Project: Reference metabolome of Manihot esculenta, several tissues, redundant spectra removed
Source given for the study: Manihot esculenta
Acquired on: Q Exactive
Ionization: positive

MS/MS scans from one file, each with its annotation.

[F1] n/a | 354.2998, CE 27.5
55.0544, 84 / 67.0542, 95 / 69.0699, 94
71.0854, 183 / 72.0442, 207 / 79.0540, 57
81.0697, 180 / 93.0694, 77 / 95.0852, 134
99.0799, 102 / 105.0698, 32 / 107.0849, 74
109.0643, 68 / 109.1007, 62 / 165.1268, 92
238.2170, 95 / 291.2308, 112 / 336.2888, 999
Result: C21H40NO3+; most likely C21H39NO3 as [M+H]+. No structure assigned.
Peak assignments: 336.2888: C21H38NO2+ (H2O lost) | 291.2308: C19H31O2+ (C2H9NO lost) | 238.2170: C15H28NO+ | 165.1268: C11H17O+ | 109.1007: C8H13+ | 109.0643: C7H9O+ | 107.0849: C8H11+ | 99.0799: C6H11O+ | 95.0852: C7H11+ | 93.0694: C7H9+ | 81.0697: C6H9+ | 79.0540: C6H7+ | 72.0442: C3H6NO+ | 71.0854: C5H11+ | 69.0699: C5H9+ | 67.0542: C5H7+ | 55.0544: C4H7+

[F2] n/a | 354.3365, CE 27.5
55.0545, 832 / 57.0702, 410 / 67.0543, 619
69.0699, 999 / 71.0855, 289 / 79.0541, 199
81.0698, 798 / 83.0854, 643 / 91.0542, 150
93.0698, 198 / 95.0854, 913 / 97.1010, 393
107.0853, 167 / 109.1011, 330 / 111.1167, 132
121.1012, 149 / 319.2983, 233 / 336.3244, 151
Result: Ion formula C22H44NO2+; adduct and structure open.
Peak assignments: 336.3244: C22H42NO+ (H2O lost) | 319.2983: C22H39O+ (H2O + NH3 lost) | 121.1012: C9H13+ | 111.1167: C8H15+ | 109.1011: C8H13+ | 107.0853: C8H11+ | 97.1010: C7H13+ | 95.0854: C7H11+ | 93.0698: C7H9+ | 91.0542: C7H7+ | 83.0854: C6H11+ | 81.0698: C6H9+ | 79.0541: C6H7+ | 71.0855: C5H11+ | 69.0699: C5H9+ | 67.0543: C5H7+ | 57.0702: C4H9+ | 55.0545: C4H7+

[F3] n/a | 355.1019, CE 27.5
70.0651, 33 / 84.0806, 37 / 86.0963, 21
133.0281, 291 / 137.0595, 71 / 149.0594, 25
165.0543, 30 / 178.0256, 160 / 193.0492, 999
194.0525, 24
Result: [M+H]+ of Scopolin (C16H18O9); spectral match. COc1cc2ccc(=O)oc2cc1OC1OC(CO)C(O)C(O)C1O No standard was run, so an isomer is possible.
Peak assignments: 193.0492: C10H9O4+ | 178.0256: C9H6O4+• | 165.0543: C9H9O3+ | 149.0594: C9H9O2+ | 137.0595: C8H9O2+ | 133.0281: C8H5O2+

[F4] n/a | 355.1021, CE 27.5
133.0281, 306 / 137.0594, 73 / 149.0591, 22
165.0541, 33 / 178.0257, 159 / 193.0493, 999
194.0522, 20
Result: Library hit: Scopolin; C16H18O9; [M+H]+; COc1cc2ccc(=O)oc2cc1OC1OC(CO)C(O)C(O)C1O. A positional isomer or stereoisomer could give the same spectrum.
Peak assignments: 193.0493: C10H9O4+ | 178.0257: C9H6O4+• | 165.0541: C9H9O3+ | 149.0591: C9H9O2+ | 137.0594: C8H9O2+ | 133.0281: C8H5O2+

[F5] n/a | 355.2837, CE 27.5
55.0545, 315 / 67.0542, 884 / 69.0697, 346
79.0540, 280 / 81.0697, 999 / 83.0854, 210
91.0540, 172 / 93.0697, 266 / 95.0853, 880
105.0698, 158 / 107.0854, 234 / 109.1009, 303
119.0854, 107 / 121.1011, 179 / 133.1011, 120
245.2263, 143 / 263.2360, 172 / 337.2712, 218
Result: [M+H]+ of C21H38O4. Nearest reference: MG 18:2; the fit is partial.
Peak assignments: 133.1011: C10H13+ | 121.1011: C9H13+ | 119.0854: C9H11+ | 109.1009: C8H13+ | 107.0854: C8H11+ | 105.0698: C8H9+ | 95.0853: C7H11+ | 93.0697: C7H9+ | 91.0540: C7H7+ | 83.0854: C6H11+ | 81.0697: C6H9+ | 79.0540: C6H7+ | 69.0697: C5H9+ | 67.0542: C5H7+ | 55.0545: C4H7+

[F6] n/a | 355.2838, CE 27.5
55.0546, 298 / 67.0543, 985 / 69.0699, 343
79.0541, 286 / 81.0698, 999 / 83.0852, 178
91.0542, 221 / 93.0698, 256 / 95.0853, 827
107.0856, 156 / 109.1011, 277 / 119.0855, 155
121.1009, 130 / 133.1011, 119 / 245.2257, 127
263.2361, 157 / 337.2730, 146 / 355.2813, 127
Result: C21H38O4, [M+H]+: MG 18:2 or an isomer (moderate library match).
Peak assignments: 355.2813: C21H39O4+ (precursor) | 121.1009: C9H13+ | 119.0855: C9H11+ | 109.1011: C8H13+ | 107.0856: C8H11+ | 95.0853: C7H11+ | 93.0698: C7H9+ | 91.0542: C7H7+ | 83.0852: C6H11+ | 81.0698: C6H9+ | 79.0541: C6H7+ | 69.0699: C5H9+ | 67.0543: C5H7+ | 55.0546: C4H7+

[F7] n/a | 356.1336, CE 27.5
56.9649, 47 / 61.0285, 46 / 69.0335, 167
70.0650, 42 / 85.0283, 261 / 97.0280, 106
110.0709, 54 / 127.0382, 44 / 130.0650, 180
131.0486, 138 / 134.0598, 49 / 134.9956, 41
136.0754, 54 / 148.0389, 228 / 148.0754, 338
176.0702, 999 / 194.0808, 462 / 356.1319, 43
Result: C16H22NO8+ fits the precursor and fragments; [M+H]+ of C16H21NO8. Structure not assigned.
Peak assignments: 356.1319: C16H22NO8+ (precursor) | 194.0808: C10H12NO3+ | 176.0702: C10H10NO2+ | 148.0754: C9H10NO+ | 148.0389: C8H6NO2+ | 136.0754: C8H10NO+ | 134.0598: C8H8NO+ | 131.0486: C9H7O+ | 130.0650: C9H8N+ | 127.0382: C6H7O3+ | 97.0280: C5H5O2+ | 85.0283: C4H5O2+ | 70.0650: C4H8N+ | 69.0335: C4H5O+ | 61.0285: C2H5O2+

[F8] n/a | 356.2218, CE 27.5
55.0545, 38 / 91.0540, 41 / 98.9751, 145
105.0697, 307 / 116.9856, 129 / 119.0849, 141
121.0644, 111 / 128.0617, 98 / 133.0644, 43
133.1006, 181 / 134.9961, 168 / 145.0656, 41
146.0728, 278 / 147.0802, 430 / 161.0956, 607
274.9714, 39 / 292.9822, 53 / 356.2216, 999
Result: Ion formula C22H30NO3+; adduct and structure open.
Peak assignments: 356.2216: C22H30NO3+ (precursor) | 161.0956: C11H13O+ | 147.0802: C10H11O+ | 146.0728: C10H10O+• | 133.1006: C10H13+ | 133.0644: C9H9O+ | 128.0617: C10H8+• | 121.0644: C8H9O+ | 119.0849: C9H11+ | 105.0697: C8H9+ | 91.0540: C7H7+ | 55.0545: C4H7+
